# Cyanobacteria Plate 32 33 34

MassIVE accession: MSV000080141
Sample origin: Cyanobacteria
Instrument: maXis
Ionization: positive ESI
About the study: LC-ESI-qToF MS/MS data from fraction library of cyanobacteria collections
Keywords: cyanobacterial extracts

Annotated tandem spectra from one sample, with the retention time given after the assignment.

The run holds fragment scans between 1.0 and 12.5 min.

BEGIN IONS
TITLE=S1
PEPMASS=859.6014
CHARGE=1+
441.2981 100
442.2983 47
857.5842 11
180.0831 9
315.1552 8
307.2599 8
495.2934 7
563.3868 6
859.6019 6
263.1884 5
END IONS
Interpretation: The ion is C52H84NaO8+. Confidence 0.98. Observed at 10.62 min.
Peak formulas, by exact mass: 307.2599 = C18H36NaO2+; 315.1552 = C17H24NaO4+; 859.6019 = C52H84NaO8+ (precursor)

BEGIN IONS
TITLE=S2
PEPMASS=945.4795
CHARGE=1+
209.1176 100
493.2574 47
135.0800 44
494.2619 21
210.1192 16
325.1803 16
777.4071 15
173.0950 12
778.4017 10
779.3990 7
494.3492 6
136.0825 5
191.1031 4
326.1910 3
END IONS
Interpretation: Likely formula C57H68O12 ([M+H]+, ion C57H69O12+). Confidence 0.94. Observed at 6.35 min.
Peak formulas, by exact mass: 135.0800 = C9H11O+; 173.0950 = C12H13O+; 209.1176 = C12H17O3+; 325.1803 = C21H25O3+; 493.2574 = C30H37O6+
Candidates for C57H68O12 [M+H]+, with the chance of each: 19% CC(C)(c1ccc(OCC(O)CO)cc1)c1ccc(OCC(O)COc2ccc(C(C)(C)c3ccc(OCC(O)COc4ccc(C(C)(C)c5ccc(OCC(O)CO)cc5)cc4)cc3)cc2)cc1 (in silico); 3% CC(C)(c1ccc(O)cc1)c1ccc(OCC(O)COCC(O)COc2ccc(C(C)(C)c3ccc(OCC(O)COc4ccc(C(C)(C)c5ccc(OCC(O)CO)cc5)cc4)cc3)cc2)cc1 (in silico); 78% not listed

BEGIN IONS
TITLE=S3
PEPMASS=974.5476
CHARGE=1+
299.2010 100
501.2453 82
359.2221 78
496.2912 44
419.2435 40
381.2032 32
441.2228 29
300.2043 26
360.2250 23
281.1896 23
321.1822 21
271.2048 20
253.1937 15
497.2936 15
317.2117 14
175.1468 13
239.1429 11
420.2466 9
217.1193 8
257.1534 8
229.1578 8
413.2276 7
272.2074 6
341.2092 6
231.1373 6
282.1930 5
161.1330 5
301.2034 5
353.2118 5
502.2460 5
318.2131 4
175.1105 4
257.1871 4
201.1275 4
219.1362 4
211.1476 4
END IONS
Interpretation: The ion is C52H80NO16+. This ion alone may not settle the call. Confidence 0.93. Observed at 7.06 min.
Peak formulas, by exact mass: 161.1330 = C12H17+; 175.1105 = C12H15O+; 175.1468 = C13H19+; 229.1578 = C16H21O+; 231.1373 = C15H19O2+; 239.1429 = C17H19O+; 253.1937 = C19H25+; 257.1534 = C17H21O2+; 271.2048 = C19H27O+; 281.1896 = C20H25O+; 299.2010 = C20H27O2+; 317.2117 = C20H29O3+; 341.2092 = C22H29O3+; 353.2118 = C23H29O3+; 359.2221 = C22H31O4+; 381.2032 = C24H29O4+; 413.2276 = C32H29+; 419.2435 = C24H35O6+; 441.2228 = C33H29O+; 496.2912 = C26H42NO8+

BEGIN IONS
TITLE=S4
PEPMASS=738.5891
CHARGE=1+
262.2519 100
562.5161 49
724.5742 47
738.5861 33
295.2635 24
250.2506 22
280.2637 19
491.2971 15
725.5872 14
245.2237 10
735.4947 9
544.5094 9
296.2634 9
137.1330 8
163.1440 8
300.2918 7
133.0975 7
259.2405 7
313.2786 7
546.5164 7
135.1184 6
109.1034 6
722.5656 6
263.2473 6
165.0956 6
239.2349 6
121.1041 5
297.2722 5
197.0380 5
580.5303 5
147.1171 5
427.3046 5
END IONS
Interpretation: The ion is C43H80NO8+. Confidence 0.94. Observed at 11.18 min.
Peak formulas, by exact mass: 137.1330 = C10H17+; 147.1171 = C11H15+; 259.2405 = C19H31+; 262.2519 = C18H32N+; 280.2637 = C18H34NO+; 295.2635 = C19H35O2+; 427.3046 = C24H43O6+; 544.5094 = C36H66NO2+; 562.5161 = C36H68NO3+; 580.5303 = C36H70NO4+; 724.5742 = C42H78NO8+ (loss of CH2); 738.5861 = C43H80NO8+ (precursor)

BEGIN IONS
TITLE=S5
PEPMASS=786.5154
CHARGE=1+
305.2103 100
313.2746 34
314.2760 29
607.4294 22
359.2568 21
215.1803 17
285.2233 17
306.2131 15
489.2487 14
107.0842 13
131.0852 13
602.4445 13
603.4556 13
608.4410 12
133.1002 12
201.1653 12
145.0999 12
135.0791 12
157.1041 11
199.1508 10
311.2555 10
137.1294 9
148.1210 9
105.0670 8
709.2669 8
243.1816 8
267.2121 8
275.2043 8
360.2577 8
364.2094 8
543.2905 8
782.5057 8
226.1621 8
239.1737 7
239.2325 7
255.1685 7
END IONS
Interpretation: Precursor ion composition C45H72NO10+; no structure assigned. Observed at 9.51 min.
Peak formulas, by exact mass: 131.0852 = C10H11+; 133.1002 = C10H13+; 215.1803 = C16H23+; 267.2121 = C20H27+; 305.2103 = C19H29O3+; 313.2746 = C19H37O3+; 359.2568 = C23H35O3+; 489.2487 = C27H37O8+; 602.4445 = C36H60NO6+; 603.4556 = C44H59O+; 608.4410 = C39H60O5+•

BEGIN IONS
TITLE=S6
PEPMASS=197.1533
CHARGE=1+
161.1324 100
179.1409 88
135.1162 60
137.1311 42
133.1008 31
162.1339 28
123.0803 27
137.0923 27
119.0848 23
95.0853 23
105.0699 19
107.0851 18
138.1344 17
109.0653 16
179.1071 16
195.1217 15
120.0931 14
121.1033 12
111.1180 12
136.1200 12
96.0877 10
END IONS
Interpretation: The ion is C12H21O2+. Confidence 1.00. Observed at 3.90 min.
Peak formulas, by exact mass: 95.0853 = C7H11+; 105.0699 = C8H9+ (loss of C4H12O2); 107.0851 = C8H11+ (loss of C4H10O2); 109.0653 = C7H9O+ (loss of C5H12O); 119.0848 = C9H11+ (loss of C3H10O2); 120.0931 = C9H12+•; 123.0803 = C8H11O+ (loss of C4H10O); 133.1008 = C10H13+ (loss of C2H8O2); 135.1162 = C10H15+ (loss of C2H6O2); 161.1324 = C12H17+ (loss of 2 H2O)

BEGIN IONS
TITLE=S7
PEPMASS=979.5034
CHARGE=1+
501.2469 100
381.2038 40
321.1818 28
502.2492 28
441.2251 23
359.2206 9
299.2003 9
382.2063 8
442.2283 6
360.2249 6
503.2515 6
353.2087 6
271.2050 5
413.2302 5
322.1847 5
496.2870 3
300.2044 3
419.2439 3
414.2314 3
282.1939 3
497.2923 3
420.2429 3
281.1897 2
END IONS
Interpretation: The ion is C52H76NaO16+. Confidence 0.96. Observed at 7.01 min.
Peak formulas, by exact mass: 271.2050 = C19H27O+; 299.2003 = C20H27O2+; 321.1818 = C20H26NaO2+

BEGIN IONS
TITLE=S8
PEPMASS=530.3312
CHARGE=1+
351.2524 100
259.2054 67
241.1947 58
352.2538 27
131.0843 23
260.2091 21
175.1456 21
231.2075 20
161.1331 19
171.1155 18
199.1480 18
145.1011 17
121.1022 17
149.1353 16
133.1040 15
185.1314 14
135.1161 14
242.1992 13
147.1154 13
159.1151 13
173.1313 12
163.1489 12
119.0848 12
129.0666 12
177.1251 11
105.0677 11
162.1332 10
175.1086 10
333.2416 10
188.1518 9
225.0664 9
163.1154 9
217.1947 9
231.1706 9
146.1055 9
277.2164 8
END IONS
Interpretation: Likely formula C27H44O9 ([M+NH4]+, ion C27H48NO9+). Confidence 0.91. Observed at 4.13 min.
Peak formulas, by exact mass: 119.0848 = C9H11+; 121.1022 = C9H13+; 135.1161 = C10H15+; 145.1011 = C11H13+; 161.1331 = C12H17+; 163.1489 = C12H19+; 173.1313 = C13H17+; 185.1314 = C14H17+; 199.1480 = C15H19+; 217.1947 = C16H25+; 241.1947 = C18H25+; 259.2054 = C18H27O+; 277.2164 = C18H29O2+; 333.2416 = C21H33O3+; 351.2524 = C21H35O4+

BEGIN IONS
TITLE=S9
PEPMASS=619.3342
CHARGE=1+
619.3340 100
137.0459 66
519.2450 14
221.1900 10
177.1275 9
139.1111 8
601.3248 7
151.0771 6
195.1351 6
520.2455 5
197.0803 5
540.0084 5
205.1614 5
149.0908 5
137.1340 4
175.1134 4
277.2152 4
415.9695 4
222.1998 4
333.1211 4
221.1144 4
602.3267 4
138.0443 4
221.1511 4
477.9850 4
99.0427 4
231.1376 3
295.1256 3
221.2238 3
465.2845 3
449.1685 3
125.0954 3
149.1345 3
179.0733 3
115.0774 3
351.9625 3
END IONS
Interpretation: Best formula C30H44F2N8O2S as [M+H]+; not identified further. Observed at 4.83 min.
Peak formulas, by exact mass: 149.1345 = C8H18FO+; 175.1134 = C9H16FO2+; 205.1614 = C11H25OS+; 449.1685 = C19H23F2N8OS+; 519.2450 = C24H33F2N8OS+; 601.3248 = C30H43F2N8OS+ (loss of H2O); 619.3340 = C30H45F2N8O2S+ (precursor)

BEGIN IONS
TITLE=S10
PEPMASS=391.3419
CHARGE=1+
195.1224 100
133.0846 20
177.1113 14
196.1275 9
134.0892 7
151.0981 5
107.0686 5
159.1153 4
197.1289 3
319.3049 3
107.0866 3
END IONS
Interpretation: The ion is C22H47O5+. This ion alone may not settle the call. Confidence 0.91. Observed at 7.88 min.
Peak formulas, by exact mass: 195.1224 = C8H19O5+
